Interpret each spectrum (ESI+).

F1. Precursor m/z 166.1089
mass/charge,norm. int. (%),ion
125.082,100.0,C5H9N4+ loss of C2H3N
166.109,33.6,C7H12N5+ (precursor)
124.087,22.0,C6H10N3+ loss of CH2N2
149.082,18.2,C7H9N4+ loss of NH3
Assignment: Composition C7H12N5+; not identified further. (p = 1.00). RT 418 s.

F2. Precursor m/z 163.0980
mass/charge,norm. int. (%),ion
122.071,100.0,C6H8N3+ loss of C2H3N
163.098,98.3,C8H11N4+ (precursor)
123.079,46.5,C6H9N3+•
82.053,46.2,
81.045,37.7,C4H5N2+ loss of C4H6N2
136.087,28.6,C7H10N3+ loss of HCN
140.082,25.3,
97.076,11.3,C5H9N2+ loss of C3H2N2
95.061,10.3,C5H7N2+ loss of C3H4N2
121.076,4.0,
98.071,3.7,
110.071,3.4,
146.071,3.3,
120.056,2.2,
Assignment: Composition C8H11N4+; not identified further. (p = 1.00). RT 401 s.

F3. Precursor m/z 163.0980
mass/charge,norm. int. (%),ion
163.098,100.0,C8H11N4+ (precursor)
122.071,97.7,C6H8N3+ loss of C2H3N
123.079,45.2,C6H9N3+•
82.053,44.9,
81.045,38.6,C4H5N2+ loss of C4H6N2
136.087,26.1,C7H10N3+ loss of HCN
140.082,25.1,
95.061,11.0,C5H7N2+ loss of C3H4N2
97.076,10.3,C5H9N2+ loss of C3H2N2
121.076,4.8,C7H9N2+ loss of CH2N2
146.071,3.9,
110.071,3.5,
98.071,2.8,
120.056,2.5,
Assignment: Composition C8H11N4+; not identified further. (p = 1.00). RT 413 s.

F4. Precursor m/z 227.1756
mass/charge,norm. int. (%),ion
100.112,100.0,C6H14N+
227.176,50.1,C12H23N2O2+ (precursor)
209.165,30.5,C12H21N2O+ loss of H2O
90.977,9.1,
83.086,4.0,
Assignment: Composition C12H23N2O2+; not identified further. (p = 1.00). RT 408 s.

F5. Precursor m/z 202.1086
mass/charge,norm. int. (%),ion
161.082,100.0,C8H9N4+ loss of C2H3N
202.109,51.0,C10H12N5+ (precursor)
179.093,22.0,
120.056,16.8,C6H6N3+ loss of C4H6N2
79.029,8.7,C4H3N2+
93.045,7.8,C5H5N2+
134.071,7.3,C7H8N3+ loss of C3H4N2
175.098,5.7,C9H11N4+ loss of HCN
162.090,4.8,
121.064,4.6,
136.087,3.0,
122.071,2.7,
129.147,2.4,
Assignment: Composition C10H12N5+; not identified further. (p = 0.99). RT 409 s.

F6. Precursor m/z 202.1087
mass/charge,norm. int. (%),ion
161.082,100.0,C8H9N4+ loss of C2H3N
202.109,54.2,C10H12N5+ (precursor)
179.093,24.1,
120.056,18.8,C6H6N3+ loss of C4H6N2
93.045,9.8,C5H5N2+
79.029,8.2,C4H3N2+
175.098,6.7,C9H11N4+ loss of HCN
134.072,5.3,C7H8N3+ loss of C3H4N2
121.064,5.2,
162.090,4.8,
129.147,4.7,
119.061,2.6,
95.060,2.6,
159.067,2.4,
160.087,2.4,
122.071,2.3,
185.082,2.2,
136.087,2.1,
Assignment: Composition C10H12N5+; not identified further. (p = 0.99). RT 399 s.

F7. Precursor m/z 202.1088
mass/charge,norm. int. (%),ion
161.082,100.0,C8H9N4+ loss of C2H3N
202.109,49.8,C10H12N5+ (precursor)
179.093,22.5,
120.056,19.4,C6H6N3+ loss of C4H6N2
93.045,7.3,C5H5N2+
79.029,7.2,C4H3N2+
121.064,7.0,
134.072,6.3,C7H8N3+ loss of C3H4N2
175.098,6.1,C9H11N4+ loss of HCN
162.089,4.7,
81.045,3.6,
129.147,3.1,
128.144,2.3,
119.061,2.2,
95.061,2.1,
Assignment: Composition C10H12N5+; not identified further. (p = 0.99). RT 415 s.

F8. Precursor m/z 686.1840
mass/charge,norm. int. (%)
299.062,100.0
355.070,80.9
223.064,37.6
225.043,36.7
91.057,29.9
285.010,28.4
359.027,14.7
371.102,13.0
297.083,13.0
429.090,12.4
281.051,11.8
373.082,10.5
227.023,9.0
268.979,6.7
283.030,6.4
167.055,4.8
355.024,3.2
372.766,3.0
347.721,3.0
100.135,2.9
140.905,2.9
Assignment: Unassigned. RT 402 s.

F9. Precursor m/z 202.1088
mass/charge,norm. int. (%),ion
161.082,100.0,C8H9N4+ loss of C2H3N
202.109,54.1,C10H12N5+ (precursor)
179.093,25.4,
120.056,18.0,C6H6N3+ loss of C4H6N2
93.045,9.6,C5H5N2+
134.071,8.8,C7H8N3+ loss of C3H4N2
79.029,7.3,C4H3N2+
175.098,6.7,C9H11N4+ loss of HCN
162.090,6.2,
121.063,5.0,
129.147,3.5,
128.143,2.7,
81.045,2.6,
95.061,2.6,
122.071,2.5,
136.087,2.0,
108.056,2.0,
Assignment: Composition C10H12N5+; not identified further. (p = 0.99). RT 404 s.

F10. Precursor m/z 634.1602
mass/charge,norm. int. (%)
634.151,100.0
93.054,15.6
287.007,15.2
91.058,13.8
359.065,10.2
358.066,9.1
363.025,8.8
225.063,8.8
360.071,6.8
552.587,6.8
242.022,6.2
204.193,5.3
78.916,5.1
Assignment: Unassigned. RT 412 s.

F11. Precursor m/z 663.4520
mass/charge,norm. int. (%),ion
495.266,100.0,C30H40O4P+
439.204,61.0,C26H32O4P+
551.329,42.8,C34H48O4P+
383.141,42.1,C22H24O4P+
607.393,28.7,C38H56O4P+ loss of C4H8
327.079,15.4,
663.454,9.3,C42H64O4P+ (precursor)
415.725,2.7,
173.025,2.4,
Assignment: Level 2: Tris(2,4-di-tert-butylphenyl)phosphate | C42H63O4P | [M+H]+ | CC(C)(C)c1ccc(OP(=O)(Oc2ccc(C(C)(C)C)cc2C(C)(C)C)Oc2ccc(C(C)(C)C)cc2C(C)(C)C)c(C(C)(C)C)c1. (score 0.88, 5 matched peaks). RT 410 s.

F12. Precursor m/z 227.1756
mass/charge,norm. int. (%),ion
100.112,100.0,C6H14N+
227.176,54.7,C12H23N2O2+ (precursor)
209.165,32.6,C12H21N2O+ loss of H2O
90.977,10.6,
83.086,3.4,
Assignment: Composition C12H23N2O2+; not identified further. (p = 1.00). RT 413 s.

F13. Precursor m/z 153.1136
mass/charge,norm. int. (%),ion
112.087,100.0,C5H10N3+ loss of C2H3N
153.114,69.2,C7H13N4+ (precursor)
136.087,40.1,C7H10N3+ loss of NH3
110.071,33.6,C5H8N3+ loss of C2H5N
111.092,29.3,C6H11N2+ loss of CH2N2
95.061,22.4,C5H7N2+ loss of C2H6N2
111.080,16.5,
85.076,15.5,C4H9N2+ loss of C3H4N2
109.076,5.9,C6H9N2+ loss of CH4N2
126.103,3.3,
111.068,3.2,
112.051,2.6,
83.061,2.6,
97.076,2.3,
Assignment: Composition C7H13N4+; not identified further. (p = 1.00). RT 413 s.

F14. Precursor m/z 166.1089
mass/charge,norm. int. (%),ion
125.082,100.0,C5H9N4+ loss of C2H3N
166.109,33.6,C7H12N5+ (precursor)
124.087,28.5,C6H10N3+ loss of CH2N2
149.082,17.3,C7H9N4+ loss of NH3
Assignment: Composition C7H12N5+; not identified further. (p = 1.00). RT 401 s.

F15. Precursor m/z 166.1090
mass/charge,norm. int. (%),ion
125.082,100.0,C5H9N4+ loss of C2H3N
166.109,31.3,C7H12N5+ (precursor)
124.087,26.1,C6H10N3+ loss of CH2N2
149.082,16.7,C7H9N4+ loss of NH3
Assignment: Composition C7H12N5+; not identified further. (p = 1.00). RT 406 s.

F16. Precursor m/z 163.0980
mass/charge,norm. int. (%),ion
163.098,100.0,C8H11N4+ (precursor)
122.071,97.8,C6H8N3+ loss of C2H3N
123.079,45.5,C6H9N3+•
82.053,42.8,
81.045,36.9,C4H5N2+ loss of C4H6N2
140.082,28.0,
136.087,24.6,C7H10N3+ loss of HCN
97.076,10.9,C5H9N2+ loss of C3H2N2
95.060,10.5,C5H7N2+ loss of C3H4N2
121.076,4.1,C7H9N2+ loss of CH2N2
110.072,3.8,
146.071,3.2,
120.056,2.5,
98.071,2.2,
105.045,2.1,
Assignment: Composition C8H11N4+; not identified further. (p = 1.00). RT 396 s.

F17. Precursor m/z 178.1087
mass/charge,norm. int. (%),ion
137.082,100.0,C6H9N4+ loss of C2H3N
161.082,77.3,C8H9N4+ loss of NH3
178.109,70.1,C8H12N5+ (precursor)
136.087,28.6,C7H10N3+ loss of CH2N2
95.061,26.7,C5H7N2+ loss of C3H5N3
110.071,24.7,C5H8N3+ loss of C3H4N2
96.056,19.8,C4H6N3+ loss of C4H6N2
120.056,14.8,C6H6N3+ loss of C2H6N2
122.071,7.1,C6H8N3+ loss of C2H4N2
151.098,6.1,C7H11N4+ loss of HCN
124.087,5.5,C6H10N3+ loss of C2H2N2
121.063,5.5,
154.097,5.5,
135.066,4.6,C6H7N4+ loss of C2H5N
109.076,4.4,C6H9N2+ loss of C2H3N3
98.071,4.0,
111.091,3.1,
111.079,2.9,
84.056,2.9,
81.045,2.8,
149.082,2.6,
138.066,2.6,
Assignment: Composition C8H12N5+; not identified further. (p = 1.00). RT 415 s.

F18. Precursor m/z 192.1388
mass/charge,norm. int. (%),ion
119.049,100.0,C8H7O+ loss of C4H11N
192.139,86.1,C12H18NO+ (precursor)
175.098,7.9,
151.098,7.5,
100.076,6.4,C5H10NO+ loss of C7H8
110.072,5.1,
109.076,3.8,
149.082,3.6,
112.087,3.5,
109.065,3.0,
111.079,2.8,
124.087,2.7,
152.106,2.6,
150.103,2.5,
134.071,2.4,
Assignment: Composition C12H18NO+; not identified further. Class: Benzene and substituted derivatives. (p = 1.00). RT 406 s.

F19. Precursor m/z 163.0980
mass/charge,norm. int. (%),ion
163.098,100.0,C8H11N4+ (precursor)
122.071,89.8,C6H8N3+ loss of C2H3N
82.053,42.4,
123.079,42.2,C6H9N3+•
81.045,35.4,C4H5N2+ loss of C4H6N2
140.082,23.3,
136.087,21.9,C7H10N3+ loss of HCN
95.060,11.0,C5H7N2+ loss of C3H4N2
97.076,8.7,C5H9N2+ loss of C3H2N2
121.076,4.5,C7H9N2+ loss of CH2N2
146.072,3.8,C8H8N3+ loss of NH3
110.071,3.3,
98.071,2.5,
120.056,2.4,
Assignment: Composition C8H11N4+; not identified further. (p = 1.00). RT 406 s.

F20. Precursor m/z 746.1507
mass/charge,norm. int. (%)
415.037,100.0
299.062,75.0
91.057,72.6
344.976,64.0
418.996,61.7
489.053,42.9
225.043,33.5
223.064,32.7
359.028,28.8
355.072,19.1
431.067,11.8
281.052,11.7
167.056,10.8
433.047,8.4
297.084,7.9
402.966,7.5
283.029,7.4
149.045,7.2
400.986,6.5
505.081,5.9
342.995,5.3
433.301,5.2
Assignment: Unknown. RT 404 s.

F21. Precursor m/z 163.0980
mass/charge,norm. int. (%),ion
163.098,100.0,C8H11N4+ (precursor)
122.071,96.2,C6H8N3+ loss of C2H3N
82.053,46.0,
123.079,43.7,C6H9N3+•
81.045,41.9,C4H5N2+ loss of C4H6N2
136.087,27.8,C7H10N3+ loss of HCN
140.082,24.4,
95.060,12.2,C5H7N2+ loss of C3H4N2
97.076,10.3,C5H9N2+ loss of C3H2N2
121.076,4.5,C7H9N2+ loss of CH2N2
146.071,4.1,C8H8N3+ loss of NH3
98.071,2.9,
110.072,2.8,
120.056,2.8,
Assignment: Composition C8H11N4+; not identified further. (p = 1.00). RT 418 s.

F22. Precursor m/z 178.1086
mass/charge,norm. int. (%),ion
137.082,100.0,C6H9N4+ loss of C2H3N
161.082,75.7,C8H9N4+ loss of NH3
178.109,75.2,C8H12N5+ (precursor)
136.087,35.5,C7H10N3+ loss of CH2N2
110.071,31.5,C5H8N3+ loss of C3H4N2
95.060,30.2,C5H7N2+ loss of C3H5N3
96.056,20.8,C4H6N3+ loss of C4H6N2
120.056,18.5,C6H6N3+ loss of C2H6N2
122.071,7.2,C6H8N3+ loss of C2H4N2
151.098,6.6,C7H11N4+ loss of HCN
124.087,5.9,C6H10N3+ loss of C2H2N2
111.092,5.0,C6H11N2+ loss of C2HN3
121.063,5.0,
154.097,4.8,
111.079,4.6,
135.066,4.5,C6H7N4+ loss of C2H5N
109.076,4.1,C6H9N2+ loss of C2H3N3
98.071,3.9,
83.060,3.7,
138.090,3.5,
112.087,3.2,
119.061,3.1,
Assignment: Composition C8H12N5+; not identified further. (p = 1.00). RT 408 s.

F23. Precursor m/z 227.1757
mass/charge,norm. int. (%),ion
100.112,100.0,C6H14N+
227.176,53.5,C12H23N2O2+ (precursor)
209.165,30.9,C12H21N2O+ loss of H2O
90.977,10.5,
83.086,4.1,C6H11+
Assignment: Composition C12H23N2O2+; not identified further. (p = 1.00). RT 402 s.

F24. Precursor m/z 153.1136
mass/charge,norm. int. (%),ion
112.087,100.0,C5H10N3+ loss of C2H3N
153.114,66.7,C7H13N4+ (precursor)
136.087,36.0,C7H10N3+ loss of NH3
110.071,33.1,C5H8N3+ loss of C2H5N
111.092,31.9,C6H11N2+ loss of CH2N2
95.061,23.1,C5H7N2+ loss of C2H6N2
111.080,16.0,
85.076,15.9,C4H9N2+ loss of C3H4N2
109.076,6.4,C6H9N2+ loss of CH4N2
126.103,4.9,C6H12N3+ loss of HCN
111.067,4.1,C4H7N4+ loss of C3H6
112.051,3.5,
83.061,2.8,
97.076,2.3,
Assignment: Composition C7H13N4+; not identified further. (p = 1.00). RT 405 s.

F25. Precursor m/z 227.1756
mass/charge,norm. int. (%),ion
100.112,100.0,C6H14N+
227.176,52.7,C12H23N2O2+ (precursor)
209.165,32.2,C12H21N2O+ loss of H2O
83.086,4.3,C6H11+
90.977,3.1,
Assignment: Composition C12H23N2O2+; not identified further. (p = 1.00). RT 397 s.

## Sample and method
Acquired on: Q Exactive
Study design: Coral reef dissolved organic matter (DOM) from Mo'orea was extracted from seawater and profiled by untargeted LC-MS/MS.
Run type: blank
Method: Q Exactive LC-MS/MS, PPL extract
Project: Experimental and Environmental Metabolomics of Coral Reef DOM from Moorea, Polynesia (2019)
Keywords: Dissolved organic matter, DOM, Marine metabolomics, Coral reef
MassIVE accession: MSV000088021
